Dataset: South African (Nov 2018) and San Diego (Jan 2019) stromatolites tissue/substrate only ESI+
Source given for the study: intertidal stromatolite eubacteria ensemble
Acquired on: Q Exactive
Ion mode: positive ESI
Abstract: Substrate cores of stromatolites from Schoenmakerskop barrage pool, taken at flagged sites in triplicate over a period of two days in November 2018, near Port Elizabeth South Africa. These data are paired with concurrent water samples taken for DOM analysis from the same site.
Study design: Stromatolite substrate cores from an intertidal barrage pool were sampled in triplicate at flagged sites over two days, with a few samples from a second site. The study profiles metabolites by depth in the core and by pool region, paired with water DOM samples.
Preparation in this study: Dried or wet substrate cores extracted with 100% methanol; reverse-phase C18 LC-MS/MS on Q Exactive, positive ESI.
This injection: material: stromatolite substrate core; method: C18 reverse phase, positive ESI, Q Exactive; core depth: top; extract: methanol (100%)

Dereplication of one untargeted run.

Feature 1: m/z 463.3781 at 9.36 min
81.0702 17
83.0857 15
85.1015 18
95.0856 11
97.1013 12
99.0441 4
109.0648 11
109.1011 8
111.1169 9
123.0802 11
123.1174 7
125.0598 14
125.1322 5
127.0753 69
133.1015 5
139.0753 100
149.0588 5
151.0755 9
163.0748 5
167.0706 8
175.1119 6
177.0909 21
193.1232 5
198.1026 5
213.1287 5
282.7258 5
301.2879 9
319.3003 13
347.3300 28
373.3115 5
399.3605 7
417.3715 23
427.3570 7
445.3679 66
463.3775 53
The ion is C29H51O4+.
Assigned peaks: 463.3775 C29H51O4+ (precursor) | 445.3679 C29H49O3+ | 427.3570 C29H47O2+ | 417.3715 C28H49O2+ | 399.3605 C28H47O+ | 373.3115 C25H41O2+ | 347.3300 C24H43O+ | 319.3003 C22H39O+ | 301.2879 C22H37+ | 193.1232 C12H17O2+ | 177.0909 C11H13O2+ | 175.1119 C12H15O+ | 167.0706 C9H11O3+ | 163.0748 C10H11O2+ | 151.0755 C9H11O2+ | 149.0588 C9H9O2+ | 139.0753 C8H11O2+ | 133.1015 C10H13+ | 127.0753 C7H11O2+ | 125.1322 C9H17+ | 125.0598 C7H9O2+ | 123.1174 C9H15+ | 123.0802 C8H11O+ | 111.1169 C8H15+ | 109.1011 C8H13+ | 109.0648 C7H9O+ | 99.0441 C5H7O2+ | 97.1013 C7H13+ | 95.0856 C7H11+ | 85.1015 C6H13+ | 83.0857 C6H11+ | 81.0702 C6H9+

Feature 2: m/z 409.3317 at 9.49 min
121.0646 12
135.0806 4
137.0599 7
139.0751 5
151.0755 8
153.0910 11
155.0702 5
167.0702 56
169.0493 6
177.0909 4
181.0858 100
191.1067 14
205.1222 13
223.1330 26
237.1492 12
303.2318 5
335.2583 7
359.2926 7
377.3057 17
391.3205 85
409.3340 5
The ion is C25H45O4+.
Assigned peaks: 409.3340 C25H45O4+ (precursor) | 391.3205 C25H43O3+ | 377.3057 C24H41O3+ | 335.2583 C21H35O3+ | 237.1492 C14H21O3+ | 223.1330 C13H19O3+ | 205.1222 C13H17O2+ | 191.1067 C12H15O2+ | 181.0858 C10H13O3+ | 177.0909 C11H13O2+ | 169.0493 C8H9O4+ | 167.0702 C9H11O3+ | 155.0702 C8H11O3+ | 153.0910 C9H13O2+ | 151.0755 C9H11O2+ | 139.0751 C8H11O2+ | 137.0599 C8H9O2+ | 135.0806 C9H11O+ | 121.0646 C8H9O+

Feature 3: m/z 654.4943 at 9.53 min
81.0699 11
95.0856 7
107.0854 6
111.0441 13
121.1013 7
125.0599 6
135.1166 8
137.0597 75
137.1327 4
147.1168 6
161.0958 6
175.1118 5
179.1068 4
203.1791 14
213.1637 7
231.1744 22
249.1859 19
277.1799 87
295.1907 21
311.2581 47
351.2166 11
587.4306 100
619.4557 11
C37H68NO8+; most likely C37H64O8 as [M+NH4]+. No structure assigned.
Assigned peaks: 619.4557 C37H63O7+ | 587.4306 C36H59O6+ | 351.2166 C20H31O5+ | 311.2581 C19H35O3+ | 295.1907 C17H27O4+ | 277.1799 C17H25O3+ | 249.1859 C16H25O2+ | 231.1744 C16H23O+ | 213.1637 C16H21+ | 203.1791 C15H23+ | 179.1068 C11H15O2+ | 175.1118 C12H15O+ | 161.0958 C11H13O+ | 147.1168 C11H15+ | 137.1327 C10H17+ | 137.0597 C8H9O2+ | 135.1166 C10H15+ | 125.0599 C7H9O2+ | 121.1013 C9H13+ | 111.0441 C6H7O2+ | 107.0854 C8H11+ | 95.0856 C7H11+ | 81.0699 C6H9+

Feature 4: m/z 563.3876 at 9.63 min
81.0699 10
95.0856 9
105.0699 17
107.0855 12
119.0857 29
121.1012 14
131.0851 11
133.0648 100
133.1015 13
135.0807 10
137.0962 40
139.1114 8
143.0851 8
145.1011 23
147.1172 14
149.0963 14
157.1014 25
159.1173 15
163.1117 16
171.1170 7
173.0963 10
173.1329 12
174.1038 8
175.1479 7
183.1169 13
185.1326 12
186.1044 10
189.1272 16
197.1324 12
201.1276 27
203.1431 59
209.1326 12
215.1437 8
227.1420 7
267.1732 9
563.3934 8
Best ion formula, uncertain: C40H51O2+. This ion alone may not settle the call.
Assigned peaks: 563.3934 C40H51O2+ (precursor) | 267.1732 C19H23O+ | 227.1420 C16H19O+ | 215.1437 C15H19O+ | 209.1326 C16H17+ | 203.1431 C14H19O+ | 201.1276 C14H17O+ | 197.1324 C15H17+ | 189.1272 C13H17O+ | 185.1326 C14H17+ | 183.1169 C14H15+ | 175.1479 C13H19+ | 173.1329 C13H17+ | 173.0963 C12H13O+ | 171.1170 C13H15+ | 163.1117 C11H15O+ | 159.1173 C12H15+ | 157.1014 C12H13+ | 149.0963 C10H13O+ | 147.1172 C11H15+ | 145.1011 C11H13+ | 143.0851 C11H11+ | 139.1114 C9H15O+ | 137.0962 C9H13O+ | 135.0807 C9H11O+ | 133.1015 C10H13+ | 133.0648 C9H9O+ | 131.0851 C10H11+ | 121.1012 C9H13+ | 119.0857 C9H11+ | 107.0855 C8H11+ | 105.0699 C8H9+ | 95.0856 C7H11+ | 81.0699 C6H9+

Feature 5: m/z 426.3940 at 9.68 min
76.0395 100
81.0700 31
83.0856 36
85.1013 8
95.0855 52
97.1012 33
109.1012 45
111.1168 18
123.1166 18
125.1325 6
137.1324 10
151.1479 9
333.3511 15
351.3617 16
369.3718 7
C26H52NO3+; most likely C26H51NO3 as [M+H]+. No structure assigned.
Assigned peaks: 369.3718 C24H49O2+ | 351.3617 C24H47O+ | 333.3511 C24H45+ | 151.1479 C11H19+ | 137.1324 C10H17+ | 125.1325 C9H17+ | 123.1166 C9H15+ | 111.1168 C8H15+ | 109.1012 C8H13+ | 97.1012 C7H13+ | 95.0855 C7H11+ | 85.1013 C6H13+ | 83.0856 C6H11+ | 81.0700 C6H9+ | 76.0395 C2H6NO2+

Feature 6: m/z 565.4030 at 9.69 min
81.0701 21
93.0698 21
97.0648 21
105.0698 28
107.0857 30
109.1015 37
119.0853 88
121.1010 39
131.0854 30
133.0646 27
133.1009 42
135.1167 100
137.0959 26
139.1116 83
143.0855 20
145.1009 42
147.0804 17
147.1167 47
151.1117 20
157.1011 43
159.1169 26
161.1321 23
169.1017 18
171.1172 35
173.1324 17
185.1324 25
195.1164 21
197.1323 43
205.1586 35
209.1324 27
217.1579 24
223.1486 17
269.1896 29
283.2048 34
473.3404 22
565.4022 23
The ion is C40H53O2+. Likely class: Prenol lipids.
Structure candidates for C40H52O2 [M+H]+, most likely first: CC(C#CC1=C(C)CC(O)CC1(C)C)=CC=CC(C)=CC=CC=C(C)C=CC=C(C)C#CC1C(C)=CC(O)CC1(C)C 0.12 | not listed 0.88
Assigned peaks: 565.4022 C40H53O2+ (precursor) | 473.3404 C33H45O2+ | 283.2048 C20H27O+ | 269.1896 C19H25O+ | 223.1486 C17H19+ | 217.1579 C15H21O+ | 209.1324 C16H17+ | 205.1586 C14H21O+ | 197.1323 C15H17+ | 195.1164 C15H15+ | 185.1324 C14H17+ | 173.1324 C13H17+ | 171.1172 C13H15+ | 169.1017 C13H13+ | 161.1321 C12H17+ | 159.1169 C12H15+ | 157.1011 C12H13+ | 151.1117 C10H15O+ | 147.1167 C11H15+ | 147.0804 C10H11O+ | 145.1009 C11H13+ | 143.0855 C11H11+ | 139.1116 C9H15O+ | 137.0959 C9H13O+ | 135.1167 C10H15+ | 133.1009 C10H13+ | 133.0646 C9H9O+ | 131.0854 C10H11+ | 121.1010 C9H13+ | 119.0853 C9H11+ | 109.1015 C8H13+ | 107.0857 C8H11+ | 105.0698 C8H9+ | 97.0648 C6H9O+ | 93.0698 C7H9+ | 81.0701 C6H9+

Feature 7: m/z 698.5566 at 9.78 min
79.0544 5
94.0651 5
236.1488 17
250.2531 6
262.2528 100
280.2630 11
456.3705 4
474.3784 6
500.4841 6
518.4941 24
C40H76NO8+; most likely C40H75NO8 as [M+H]+. No structure assigned. Likely class: Sphingolipids.
Assigned peaks: 518.4941 C34H64NO2+ | 500.4841 C34H62NO+ | 474.3784 C26H52NO6+ | 280.2630 C18H34NO+ | 262.2528 C18H32N+ | 250.2531 C17H32N+ | 236.1488 C10H22NO5+ | 94.0651 C6H8N+ | 79.0544 C6H7+

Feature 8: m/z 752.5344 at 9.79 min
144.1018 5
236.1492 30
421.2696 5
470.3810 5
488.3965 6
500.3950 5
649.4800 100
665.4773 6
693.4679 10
Not annotated.

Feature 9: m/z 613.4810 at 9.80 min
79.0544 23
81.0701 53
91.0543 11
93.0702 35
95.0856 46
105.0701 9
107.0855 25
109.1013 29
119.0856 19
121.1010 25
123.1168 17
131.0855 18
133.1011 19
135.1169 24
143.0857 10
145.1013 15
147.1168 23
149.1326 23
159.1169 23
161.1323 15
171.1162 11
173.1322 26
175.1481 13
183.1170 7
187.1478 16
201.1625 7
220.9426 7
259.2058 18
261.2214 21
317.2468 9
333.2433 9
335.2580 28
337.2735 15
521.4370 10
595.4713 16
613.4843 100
C39H65O5+; most likely C39H64O5 as [M+H]+. No structure assigned. Likely class: Glycerolipids.
Assigned peaks: 613.4843 C39H65O5+ (precursor) | 595.4713 C39H63O4+ | 521.4370 C36H57O2+ | 337.2735 C21H37O3+ | 335.2580 C21H35O3+ | 333.2433 C21H33O3+ | 317.2468 C21H33O2+ | 261.2214 C18H29O+ | 259.2058 C18H27O+ | 187.1478 C14H19+ | 183.1170 C14H15+ | 175.1481 C13H19+ | 173.1322 C13H17+ | 171.1162 C13H15+ | 161.1323 C12H17+ | 159.1169 C12H15+ | 149.1326 C11H17+ | 147.1168 C11H15+ | 145.1013 C11H13+ | 143.0857 C11H11+ | 135.1169 C10H15+ | 133.1011 C10H13+ | 131.0855 C10H11+ | 123.1168 C9H15+ | 121.1010 C9H13+ | 119.0856 C9H11+ | 109.1013 C8H13+ | 107.0855 C8H11+ | 105.0701 C8H9+ | 95.0856 C7H11+ | 93.0702 C7H9+ | 91.0543 C7H7+ | 81.0701 C6H9+ | 79.0544 C6H7+

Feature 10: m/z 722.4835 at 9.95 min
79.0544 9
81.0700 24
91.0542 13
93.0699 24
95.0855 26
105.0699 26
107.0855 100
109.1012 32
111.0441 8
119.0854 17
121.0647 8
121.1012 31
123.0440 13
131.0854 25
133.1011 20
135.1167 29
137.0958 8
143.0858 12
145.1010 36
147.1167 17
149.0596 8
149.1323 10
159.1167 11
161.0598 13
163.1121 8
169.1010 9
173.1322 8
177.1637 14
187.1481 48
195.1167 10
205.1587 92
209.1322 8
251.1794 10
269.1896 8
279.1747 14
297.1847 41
C40H68NO10+; most likely C40H64O10 as [M+NH4]+. No structure assigned.
Assigned peaks: 297.1847 C20H25O2+ | 279.1747 C20H23O+ | 269.1896 C19H25O+ | 251.1794 C19H23+ | 209.1322 C16H17+ | 205.1587 C14H21O+ | 195.1167 C15H15+ | 187.1481 C14H19+ | 177.1637 C13H21+ | 173.1322 C13H17+ | 169.1010 C13H13+ | 163.1121 C11H15O+ | 161.0598 C10H9O2+ | 159.1167 C12H15+ | 149.1323 C11H17+ | 149.0596 C9H9O2+ | 147.1167 C11H15+ | 145.1010 C11H13+ | 143.0858 C11H11+ | 137.0958 C9H13O+ | 135.1167 C10H15+ | 133.1011 C10H13+ | 131.0854 C10H11+ | 123.0440 C7H7O2+ | 121.1012 C9H13+ | 121.0647 C8H9O+ | 119.0854 C9H11+ | 111.0441 C6H7O2+ | 109.1012 C8H13+ | 107.0855 C8H11+ | 105.0699 C8H9+ | 95.0855 C7H11+ | 93.0699 C7H9+ | 91.0542 C7H7+ | 81.0700 C6H9+ | 79.0544 C6H7+

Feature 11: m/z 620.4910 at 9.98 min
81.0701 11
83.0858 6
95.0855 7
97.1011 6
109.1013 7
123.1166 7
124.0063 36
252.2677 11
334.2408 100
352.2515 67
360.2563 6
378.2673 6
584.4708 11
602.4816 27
C34H70NO6S+; most likely C34H69NO6S as [M+H]+. No structure assigned. Likely class: Fatty Acyls.
Structure candidates for C34H69NO6S [M+H]+, most likely first: Sulfobacin A, CC(C)CCCCCCCCCCCC(O)CC(=O)NC(CS(=O)(=O)O)C(O)CCCCCCCCCCCC(C)C 0.41 | CCCCCCCCCCCCCCCC(O)C(=O)NC(CS(=O)(=O)O)C(O)CCCCCCCCCCCCCC 0.08 | not listed 0.51
Assigned peaks: 602.4816 C34H68NO5S+ | 584.4708 C34H66NO4S+ | 378.2673 C19H40NO4S+ | 360.2563 C19H38NO3S+ | 352.2515 C17H38NO4S+ | 334.2408 C17H36NO3S+ | 252.2677 C17H34N+ | 124.0063 C2H6NO3S+ | 123.1166 C9H15+ | 109.1013 C8H13+ | 97.1011 C7H13+ | 95.0855 C7H11+ | 83.0858 C6H11+ | 81.0701 C6H9+

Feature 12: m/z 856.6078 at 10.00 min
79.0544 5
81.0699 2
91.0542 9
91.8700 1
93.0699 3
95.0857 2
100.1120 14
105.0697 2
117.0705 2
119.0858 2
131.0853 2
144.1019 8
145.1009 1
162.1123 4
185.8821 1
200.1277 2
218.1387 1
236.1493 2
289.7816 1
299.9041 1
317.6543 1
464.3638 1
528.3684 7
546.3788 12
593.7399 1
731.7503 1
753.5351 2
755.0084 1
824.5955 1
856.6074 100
DGTS 44:12, C54H81NO7, [M+H]+; DGTS or DGTA betaine lipid by its class-specific fragments.
Assigned peaks: 856.6074 C54H82NO7+ (precursor) | 753.5351 C49H71NO5+• | 546.3788 C32H52NO6+ | 528.3684 C32H50NO5+ | 236.1493 C10H22NO5+ | 218.1387 C10H20NO4+ | 200.1277 C10H18NO3+ | 162.1123 C7H16NO3+ | 145.1009 C11H13+ | 144.1019 C7H14NO2+ | 131.0853 C10H11+ | 119.0858 C9H11+ | 117.0705 C9H9+ | 105.0697 C8H9+ | 100.1120 C6H14N+ | 95.0857 C7H11+ | 93.0699 C7H9+ | 91.0542 C7H7+ | 81.0699 C6H9+ | 79.0544 C6H7+
